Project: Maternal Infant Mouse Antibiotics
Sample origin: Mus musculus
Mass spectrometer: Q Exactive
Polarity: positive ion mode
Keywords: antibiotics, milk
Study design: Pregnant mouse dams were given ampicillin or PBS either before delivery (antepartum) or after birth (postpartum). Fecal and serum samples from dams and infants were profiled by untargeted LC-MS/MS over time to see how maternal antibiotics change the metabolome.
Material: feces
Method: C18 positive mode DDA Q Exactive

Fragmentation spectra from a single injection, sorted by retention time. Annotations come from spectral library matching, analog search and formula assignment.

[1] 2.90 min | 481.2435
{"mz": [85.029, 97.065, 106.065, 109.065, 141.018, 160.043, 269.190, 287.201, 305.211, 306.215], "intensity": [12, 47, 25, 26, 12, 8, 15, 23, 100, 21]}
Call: Likely formula C25H36O9 ([M+H]+, ion C25H37O9+). Class: Steroids and steroid derivatives. (p = 0.94).
Peaks: 85.029 C4H5O2+; 97.065 C6H9O+; 109.065 C7H9O+; 141.018 C6H5O4+; 269.190 C19H25O+; 287.201 C19H27O2+; 305.211 C19H29O3+

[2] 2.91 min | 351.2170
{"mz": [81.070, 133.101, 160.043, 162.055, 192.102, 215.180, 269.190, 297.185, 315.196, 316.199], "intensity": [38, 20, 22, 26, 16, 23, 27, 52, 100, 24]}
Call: Likely formula C20H30O5 ([M+H]+, ion C20H31O5+). (p = 0.92).
Peaks: 81.070 C6H9+; 133.101 C10H13+; 215.180 C16H23+; 269.190 C19H25O+ (loss of CH6O4); 297.185 C20H25O2+ (loss of 3 H2O); 315.196 C20H27O3+ (loss of 2 H2O)

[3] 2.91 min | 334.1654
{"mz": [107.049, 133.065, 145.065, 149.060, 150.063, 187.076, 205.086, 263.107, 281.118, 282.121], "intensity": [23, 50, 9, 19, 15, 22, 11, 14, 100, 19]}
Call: Likely formula C18H20O5 ([M+NH4]+, ion C18H24NO5+). (p = 0.94).
Peaks: 107.049 C7H7O+; 133.065 C9H9O+; 145.065 C10H9O+; 149.060 C9H9O2+; 187.076 C12H11O2+; 205.086 C12H13O3+; 263.107 C18H15O2+ (loss of H9NO3); 281.118 C18H17O3+ (loss of 2 H2O + NH3)

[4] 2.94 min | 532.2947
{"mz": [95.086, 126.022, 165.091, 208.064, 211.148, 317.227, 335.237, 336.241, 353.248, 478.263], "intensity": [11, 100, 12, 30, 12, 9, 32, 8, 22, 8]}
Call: Likely formula C26H45NO8S ([M+H]+, ion C26H46NO8S+). Class: Steroids and steroid derivatives. (p = 0.90).
Possible structures for C26H45NO8S [M+H]+ (probability): CC(CCC(=O)NCCS(=O)(=O)O)C1CCC2(O)C3C(O)CC4CC(O)CC(O)C4(C)C3CCC12C, p=4%; CC(CCC(=O)NCCS(=O)(=O)O)C1CCC2C3C(O)C(O)C4CC(O)CCC4(C)C3CC(O)C12C (in silico), p=3%; CC(CCC(=O)NCCS(=O)(=O)O)C1C(O)CC2C3C(O)C(O)C4CC(O)CCC4(C)C3CCC21C (in silico), p=3%; not listed, p=90%
Peaks: 95.086 C7H11+; 126.022 C2H8NO3S+; 165.091 C10H13O2+; 208.064 C7H14NO4S+; 211.148 C16H19+; 317.227 C24H29+; 335.237 C24H31O+; 353.248 C24H33O2+; 478.263 C26H40NO5S+ (loss of 3 H2O)

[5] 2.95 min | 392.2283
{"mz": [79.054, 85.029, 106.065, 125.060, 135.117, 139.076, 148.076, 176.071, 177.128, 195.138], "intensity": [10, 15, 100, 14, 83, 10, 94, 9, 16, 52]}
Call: The ion is C18H34NO8+. (p = 0.99).
Peaks: 79.054 C6H7+; 85.029 C4H5O2+; 125.060 C7H9O2+; 135.117 C10H15+; 139.076 C8H11O2+; 176.071 C10H10NO2+; 177.128 C12H17O+; 195.138 C12H19O2+

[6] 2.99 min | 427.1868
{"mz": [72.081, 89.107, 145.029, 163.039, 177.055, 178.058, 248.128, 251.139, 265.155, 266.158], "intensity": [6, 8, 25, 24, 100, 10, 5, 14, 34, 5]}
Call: Likely formula C23H26N2O6 ([M+H]+, ion C23H27N2O6+). Class: Phenols. (p = 1.00).
Possible structures for C23H26N2O6 [M+H]+ (probability): COc1cc(C=CC(=O)NCCCCNC(=O)C=Cc2ccc(O)c(O)c2)ccc1O (in silico), p=20%; not listed, p=80%
Peaks: 72.081 C4H10N+; 89.107 C4H13N2+; 145.029 C9H5O2+; 163.039 C9H7O3+; 177.055 C10H9O3+; 248.128 C14H18NO3+; 251.139 C13H19N2O3+; 265.155 C14H21N2O3+

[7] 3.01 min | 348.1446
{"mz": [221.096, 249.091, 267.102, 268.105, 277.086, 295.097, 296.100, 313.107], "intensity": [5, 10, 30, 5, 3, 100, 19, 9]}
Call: The ion is C18H22NO6+. (p = 1.00).
Peaks: 221.096 C16H13O+; 249.091 C17H13O2+ (loss of CH9NO4); 267.102 C17H15O3+ (loss of CH7NO3); 295.097 C18H15O4+ (loss of 2 H2O + NH3); 313.107 C18H17O5+ (loss of H2O + NH3)

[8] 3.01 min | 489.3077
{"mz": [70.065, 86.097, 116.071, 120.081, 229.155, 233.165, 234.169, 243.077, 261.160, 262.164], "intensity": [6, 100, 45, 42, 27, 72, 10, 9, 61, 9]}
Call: Likely formula C26H40N4O5 ([M+H]+, ion C26H41N4O5+). Class: Polypeptides. (p = 0.98).
Possible structures for C26H40N4O5 [M+H]+ (probability): CCC(C)C(N)C(=O)NC(Cc1ccccc1)C(=O)NC(C(=O)N1CCCC1C(=O)O)C(C)CC (in silico), p=9%; CCC(C)C(N)C(=O)NC(Cc1ccccc1)C(=O)NC(CC(C)C)C(=O)N1CCCC1C(=O)O (in silico), p=3%; CCC(C)C(NC(=O)C(Cc1ccccc1)NC(=O)C(N)CC(C)C)C(=O)N1CCCC1C(=O)O (in silico), p=3%; not listed, p=85%
Peaks: 70.065 C4H8N+; 86.097 C5H12N+; 116.071 C5H10NO2+; 120.081 C8H10N+; 229.155 C11H21N2O3+; 233.165 C14H21N2O+; 243.077 C13H11N2O3+; 261.160 C15H21N2O2+

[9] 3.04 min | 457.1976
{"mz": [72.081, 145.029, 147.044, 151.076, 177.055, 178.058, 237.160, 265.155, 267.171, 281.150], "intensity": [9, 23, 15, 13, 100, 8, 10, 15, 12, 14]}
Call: Likely formula C24H28N2O7 ([M+H]+, ion C24H29N2O7+). Class: Cinnamic acids and derivatives. (p = 0.93).
Peaks: 72.081 C4H10N+; 145.029 C9H5O2+; 147.044 C9H7O2+; 151.076 C9H11O2+; 177.055 C10H9O3+; 237.160 C13H21N2O2+; 265.155 C14H21N2O3+; 267.171 C14H23N2O3+; 281.150 C14H21N2O4+

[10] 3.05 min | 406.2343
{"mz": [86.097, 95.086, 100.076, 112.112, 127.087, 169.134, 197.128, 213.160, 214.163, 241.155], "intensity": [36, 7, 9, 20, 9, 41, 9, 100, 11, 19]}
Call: Likely formula C21H31N3O5 ([M+H]+, ion C21H32N3O5+). (p = 0.92).
Peaks: 86.097 C5H12N+; 95.086 C7H11+; 100.076 C5H10NO+; 112.112 C7H14N+; 127.087 C6H11N2O+; 169.134 C9H17N2O+; 197.128 C10H17N2O2+; 213.160 C11H21N2O2+; 241.155 C12H21N2O3+

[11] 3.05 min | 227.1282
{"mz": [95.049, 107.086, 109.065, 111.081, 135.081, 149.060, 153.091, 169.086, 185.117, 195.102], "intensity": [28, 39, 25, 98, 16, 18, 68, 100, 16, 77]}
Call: The ion is C12H19O4+. Class: Keto acids and derivatives. Possibly formed in the source. (p = 1.00).
Peaks: 95.049 C6H7O+; 107.086 C8H11+; 109.065 C7H9O+; 111.081 C7H11O+; 135.081 C9H11O+ (loss of C3H8O3); 149.060 C9H9O2+ (loss of C3H10O2); 153.091 C9H13O2+ (loss of C3H6O2); 169.086 C9H13O3+ (loss of C3H6O); 185.117 C10H17O3+ (loss of C2H2O); 195.102 C11H15O3+ (loss of CH4O)

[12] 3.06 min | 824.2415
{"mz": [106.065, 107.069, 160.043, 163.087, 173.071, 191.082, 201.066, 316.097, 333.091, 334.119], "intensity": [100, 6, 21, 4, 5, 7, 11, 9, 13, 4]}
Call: Not annotated.

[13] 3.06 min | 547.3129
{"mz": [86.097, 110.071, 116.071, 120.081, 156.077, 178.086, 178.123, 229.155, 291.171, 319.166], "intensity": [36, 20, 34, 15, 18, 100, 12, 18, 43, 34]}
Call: Likely formula C28H42N4O7 ([M+H]+, ion C28H43N4O7+). (p = 0.92).
Peaks: 86.097 C5H12N+; 110.071 C5H8N3+; 116.071 C5H10NO2+; 120.081 C8H10N+; 156.077 C6H10N3O2+; 178.086 C10H12NO2+; 178.123 C11H16NO+; 229.155 C11H21N2O3+; 291.171 C16H23N2O3+; 319.166 C17H23N2O4+

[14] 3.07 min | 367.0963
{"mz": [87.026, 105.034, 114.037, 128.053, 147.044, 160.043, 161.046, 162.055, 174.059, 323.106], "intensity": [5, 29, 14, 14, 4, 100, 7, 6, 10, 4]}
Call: Likely formula C16H18N2O6S ([M+H]+, ion C16H19N2O6S+). (p = 0.98).
Possible structures for C16H18N2O6S [M+H]+ (probability): CC1(C)SC(C(NC(=O)C(=O)c2ccccc2)C(=O)O)NC1C(=O)O (in silico), p=15%; CC1(C)SC(C(=O)C(NC(=O)c2ccccc2)C(=O)O)NC1C(=O)O (in silico), p=5%; not listed, p=80%
Peaks: 87.026 C4H7S+; 105.034 C7H5O+; 114.037 C5H8NS+; 128.053 C6H10NS+; 160.043 C6H10NO2S+; 162.055 C9H8NO2+; 174.059 C7H12NO2S+; 323.106 C15H19N2O4S+ (loss of CO2)

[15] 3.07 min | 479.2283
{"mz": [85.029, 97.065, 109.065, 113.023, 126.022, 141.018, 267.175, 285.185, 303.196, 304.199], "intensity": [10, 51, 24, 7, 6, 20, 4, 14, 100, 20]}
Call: Likely formula C25H34O9 ([M+H]+, ion C25H35O9+). Class: Steroids and steroid derivatives. (p = 0.98).
Possible structures for C25H34O9 [M+H]+ (probability): 4-Hadg, CC12CCC3C(CCC4=C(OC5OC(C(=O)O)C(O)C(O)C5O)C(=O)CCC43C)C1CCC2=O, p=7%; CC12CCC(=O)C=C1CCC1C2CCC2(C)C(OC3OC(C(=O)O)C(O)C(O)C3O)C(=O)CC12 (in silico), p=3%; not listed, p=90%
Peaks: 85.029 C4H5O2+; 97.065 C6H9O+; 109.065 C7H9O+; 113.023 C5H5O3+; 141.018 C6H5O4+; 267.175 C19H23O+; 285.185 C19H25O2+; 303.196 C19H27O3+

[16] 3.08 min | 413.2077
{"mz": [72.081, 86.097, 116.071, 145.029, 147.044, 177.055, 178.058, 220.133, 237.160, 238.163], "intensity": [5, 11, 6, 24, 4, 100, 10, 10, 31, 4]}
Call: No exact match. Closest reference: Diferuloyl putrescine, COc1cc(C=CC(=O)NCCCCNC(=O)C=Cc2ccc(O)c(OC)c2)ccc1O ([M+H]+ 441.2020), shifted by -27.9949 (-CO). That gives C23H28N2O5 ([M+H]+). The link is tentative.
Peaks: 145.029 C9H5O2+; 177.055 C10H9O3+; 220.133 C13H18NO2+; 237.160 C13H21N2O2+

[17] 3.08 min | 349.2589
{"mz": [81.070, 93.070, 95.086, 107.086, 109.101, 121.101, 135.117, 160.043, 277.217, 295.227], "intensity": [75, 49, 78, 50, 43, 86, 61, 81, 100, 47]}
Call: Likely formula C18H36O6 ([M+H]+, ion C18H37O6+). Class: Fatty Acyls. (p = 0.96).
Possible structures for C18H36O6 [M+H]+ (probability): 9,10,12,13-Tetrahydroxyoctadecanoic acid, CCCCCC(O)C(O)CC(O)C(O)CCCCCCCC(=O)O, p=19%; O=C(O)CCCCCCCC(O)CCC(O)C(O)CCCCCO (in silico), p=5%; not listed, p=76%
Peaks: 81.070 C6H9+; 93.070 C7H9+; 95.086 C7H11+; 107.086 C8H11+; 109.101 C8H13+; 121.101 C9H13+; 135.117 C10H15+; 277.217 C18H29O2+ (loss of H8O4); 295.227 C18H31O3+ (loss of 3 H2O)

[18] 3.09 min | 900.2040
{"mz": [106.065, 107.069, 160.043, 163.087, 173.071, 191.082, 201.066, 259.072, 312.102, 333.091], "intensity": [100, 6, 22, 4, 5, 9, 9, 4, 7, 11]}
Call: Unknown.

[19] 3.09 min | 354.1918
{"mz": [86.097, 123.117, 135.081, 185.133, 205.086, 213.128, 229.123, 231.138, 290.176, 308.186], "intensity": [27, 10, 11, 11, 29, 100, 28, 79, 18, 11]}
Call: The ion is C18H28NO6+. (p = 0.98).
Peaks: 86.097 C5H12N+; 123.117 C9H15+; 135.081 C9H11O+; 185.133 C14H17+; 205.086 C12H13O3+; 213.128 C15H17O+; 229.123 C15H17O2+; 231.138 C15H19O2+; 290.176 C17H24NO3+ (loss of CH2O2 + H2O); 308.186 C17H26NO4+ (loss of CH2O2)

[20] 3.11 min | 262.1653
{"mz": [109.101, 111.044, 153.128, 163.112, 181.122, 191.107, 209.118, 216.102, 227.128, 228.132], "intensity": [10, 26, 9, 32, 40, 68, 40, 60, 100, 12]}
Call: Likely formula C12H20O5 ([M+NH4]+, ion C12H24NO5+). (p = 0.98).
Possible structures for C12H20O5 [M+NH4]+ (probability): 4-Oxododecanedioic acid, O=C(O)CCCCCCCC(=O)CCC(=O)O, p=30%; 6-Oxododecanedioic acid, O=C(O)CCCCCC(=O)CCCCC(=O)O, p=4%; not listed, p=66%
Peaks: 109.101 C8H13+; 111.044 C6H7O2+; 153.128 C10H17O+; 163.112 C11H15O+ (loss of CH9NO4); 181.122 C11H17O2+ (loss of CH7NO3); 191.107 C12H15O2+ (loss of H9NO3); 209.118 C12H17O3+ (loss of 2 H2O + NH3); 227.128 C12H19O4+ (loss of H2O + NH3)

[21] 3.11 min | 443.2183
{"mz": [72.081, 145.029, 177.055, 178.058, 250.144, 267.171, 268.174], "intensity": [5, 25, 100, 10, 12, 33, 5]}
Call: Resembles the [M+H]+ spectrum of Diferuloyl putrescine (COc1cc(C=CC(=O)NCCCCNC(=O)C=Cc2ccc(O)c(OC)c2)ccc1O, m/z 441.2020); the precursor differs by +H2. Formula C24H30N2O6, [M+H]+. Suggests two more hydrogens (a reduced form). The link is tentative.
Peaks: 145.029 C9H5O2+; 177.055 C10H9O3+; 250.144 C14H20NO3+; 267.171 C14H23N2O3+

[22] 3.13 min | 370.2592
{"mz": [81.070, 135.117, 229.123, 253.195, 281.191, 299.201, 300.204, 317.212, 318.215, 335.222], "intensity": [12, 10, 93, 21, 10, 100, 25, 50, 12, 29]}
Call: Likely formula C20H32O5 ([M+NH4]+, ion C20H36NO5+). (p = 0.97).
Peaks: 81.070 C6H9+; 135.117 C10H15+; 253.195 C19H25+; 281.191 C20H25O+ (loss of H11NO4); 299.201 C20H27O2+ (loss of H9NO3); 317.212 C20H29O3+ (loss of 2 H2O + NH3); 335.222 C20H31O4+ (loss of H2O + NH3)

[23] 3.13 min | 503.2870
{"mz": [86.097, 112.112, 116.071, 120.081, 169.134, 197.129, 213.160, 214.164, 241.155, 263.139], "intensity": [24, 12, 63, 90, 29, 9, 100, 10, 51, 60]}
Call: The ion is C26H39N4O6+. (p = 0.96).
Peaks: 86.097 C5H12N+; 112.112 C7H14N+; 116.071 C5H10NO2+; 120.081 C8H10N+; 169.134 C9H17N2O+; 197.129 C10H17N2O2+; 213.160 C11H21N2O2+; 241.155 C12H21N2O3+; 263.139 C14H19N2O3+

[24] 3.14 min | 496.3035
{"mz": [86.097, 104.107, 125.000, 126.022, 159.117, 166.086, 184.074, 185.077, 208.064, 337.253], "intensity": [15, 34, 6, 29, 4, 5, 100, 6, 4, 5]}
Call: Likely formula C23H46NO8P ([M+H]+, ion C23H47NO8P+). Class: Glycerophospholipids. (p = 0.95).
Peaks: 86.097 C5H12N+; 104.107 C5H14NO+; 125.000 C2H6O4P+; 159.117 C12H15+; 166.086 C9H12NO2+; 184.074 C5H15NO4P+

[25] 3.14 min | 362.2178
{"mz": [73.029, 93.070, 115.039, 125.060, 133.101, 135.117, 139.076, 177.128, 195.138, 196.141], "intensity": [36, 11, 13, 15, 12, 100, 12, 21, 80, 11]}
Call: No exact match. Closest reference: 2-[2-[(Z)-pent-2-enyl]-3-[3,4,5-trihydroxy-6-(hydroxymethyl)oxan-2-yl]oxycyclopentyl]acetic acid, CCC=CCC1C(CC(=O)O)CCC1OC1OC(CO)C(O)C(O)C1O ([M+NH4]+ 392.2279), shifted by -30.0106 (-CH2O). Formula C17H28O7, [M+NH4]+. Treat the relationship as a lead only.
Peaks: 93.070 C7H9+; 115.039 C5H7O3+; 125.060 C7H9O2+; 133.101 C10H13+; 135.117 C10H15+; 139.076 C8H11O2+; 177.128 C12H17O+; 195.138 C12H19O2+

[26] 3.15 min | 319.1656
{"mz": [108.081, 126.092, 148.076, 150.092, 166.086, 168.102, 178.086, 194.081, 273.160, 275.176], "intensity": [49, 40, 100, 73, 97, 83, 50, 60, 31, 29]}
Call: Likely formula C17H22N2O4 ([M+H]+, ion C17H23N2O4+). (p = 0.81).
Peaks: 108.081 C7H10N+; 126.092 C7H12NO+; 148.076 C9H10NO+; 150.092 C9H12NO+; 166.086 C9H12NO2+; 168.102 C9H14NO2+; 178.086 C10H12NO2+; 194.081 C10H12NO3+; 273.160 C16H21N2O2+ (loss of CH2O2); 275.176 C16H23N2O2+ (loss of CO2)

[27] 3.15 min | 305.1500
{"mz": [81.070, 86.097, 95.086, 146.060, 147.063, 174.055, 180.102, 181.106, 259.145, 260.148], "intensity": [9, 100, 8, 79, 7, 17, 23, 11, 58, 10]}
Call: Likely formula C16H20N2O4 ([M+H]+, ion C16H21N2O4+). Class: Carboxylic acids and derivatives. (p = 0.97).
Possible structures for C16H20N2O4 [M+H]+ (probability): CCC(C)C(NC(=O)CC1C(=O)Nc2ccccc21)C(=O)O (in silico), p=12%; not listed, p=88%
Peaks: 81.070 C6H9+; 86.097 C5H12N+; 95.086 C7H11+; 146.060 C9H8NO+; 174.055 C10H8NO2+; 180.102 C10H14NO2+; 259.145 C15H19N2O2+ (loss of CH2O2)

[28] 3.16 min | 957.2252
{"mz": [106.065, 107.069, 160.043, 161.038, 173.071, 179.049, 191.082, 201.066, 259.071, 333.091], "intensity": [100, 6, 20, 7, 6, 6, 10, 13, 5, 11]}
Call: Unassigned.

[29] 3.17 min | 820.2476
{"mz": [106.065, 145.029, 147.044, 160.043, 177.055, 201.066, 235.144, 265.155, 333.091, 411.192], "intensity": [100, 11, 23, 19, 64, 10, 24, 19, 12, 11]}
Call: Unknown.

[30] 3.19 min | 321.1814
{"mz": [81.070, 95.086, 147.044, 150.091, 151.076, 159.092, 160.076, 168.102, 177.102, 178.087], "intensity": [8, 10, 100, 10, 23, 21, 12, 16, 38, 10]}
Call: Likely formula C17H24N2O4 ([M+H]+, ion C17H25N2O4+). (p = 0.80).
Peaks: 81.070 C6H9+; 95.086 C7H11+; 147.044 C9H7O2+; 150.091 C9H12NO+; 151.076 C9H11O2+; 159.092 C10H11N2+; 160.076 C10H10NO+; 168.102 C9H14NO2+; 177.102 C10H13N2O+; 178.087 C10H12NO2+

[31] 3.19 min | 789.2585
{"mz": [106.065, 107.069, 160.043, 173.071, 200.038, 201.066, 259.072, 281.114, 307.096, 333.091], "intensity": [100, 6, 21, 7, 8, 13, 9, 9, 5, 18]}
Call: Unknown.

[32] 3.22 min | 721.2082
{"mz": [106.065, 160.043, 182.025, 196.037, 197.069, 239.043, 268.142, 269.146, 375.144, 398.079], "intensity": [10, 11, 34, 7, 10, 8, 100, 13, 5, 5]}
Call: No annotation.

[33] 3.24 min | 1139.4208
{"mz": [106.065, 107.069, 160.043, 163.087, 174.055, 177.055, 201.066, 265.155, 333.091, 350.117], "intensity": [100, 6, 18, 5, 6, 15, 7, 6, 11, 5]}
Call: No annotation.

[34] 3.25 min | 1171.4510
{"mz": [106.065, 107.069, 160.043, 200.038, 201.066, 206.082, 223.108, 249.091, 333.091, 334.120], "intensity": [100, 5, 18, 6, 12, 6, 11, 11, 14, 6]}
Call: Not annotated.

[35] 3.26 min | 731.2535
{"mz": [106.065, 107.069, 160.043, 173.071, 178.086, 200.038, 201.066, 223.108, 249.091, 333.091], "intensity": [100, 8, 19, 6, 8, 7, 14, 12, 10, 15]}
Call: The ion is C33H43N6O9S2+. Class: Carboxylic acids and derivatives. (p = 0.92).
Peaks: 106.065 C7H8N+; 160.043 C6H10NO2S+; 173.071 C10H9N2O+; 178.086 C10H12NO2+; 200.038 C8H10NO3S+; 223.108 C11H15N2O3+

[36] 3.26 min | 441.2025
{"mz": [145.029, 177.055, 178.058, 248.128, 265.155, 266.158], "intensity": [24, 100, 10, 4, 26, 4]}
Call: C24H28N2O6, seen as [M+H]+. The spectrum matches Diferuloyl putrescine, COc1cc(C=CC(=O)NCCCCNC(=O)C=Cc2ccc(O)c(OC)c2)ccc1O (MSI level 2). (Phenols).
Peaks: 145.029 C9H5O2+; 177.055 C10H9O3+ feruloyl acylium; 248.128 C14H18NO3+; 265.155 C14H21N2O3+

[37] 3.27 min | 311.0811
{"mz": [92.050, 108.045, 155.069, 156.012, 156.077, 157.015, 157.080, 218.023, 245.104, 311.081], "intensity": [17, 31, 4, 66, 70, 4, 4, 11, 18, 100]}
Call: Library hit: Sulfadimethoxine; C12H14N4O4S; [M+H]+; COc1cc(NS(=O)(=O)c2ccc(N)cc2)nc(OC)n1. The isomer Sulfadoxine (COc1ncnc(NS(=O)(=O)c2ccc(N)cc2)c1OC) fits about as well. Belongs to Benzenoids / Benzene and substituted derivatives.
Peaks: 92.050 C6H6N+; 108.045 C6H6NO+; 156.012 C6H6NO2S+; 156.077 C6H10N3O2+; 218.023 C6H8N3O4S+ (loss of C6H7N); 245.104 C12H13N4O2+ (loss of H2O2S); 311.081 precursor

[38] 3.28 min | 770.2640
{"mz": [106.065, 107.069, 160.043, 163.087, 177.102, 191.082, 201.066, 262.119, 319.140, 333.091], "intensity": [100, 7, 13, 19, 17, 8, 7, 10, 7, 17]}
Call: No confident match or formula.
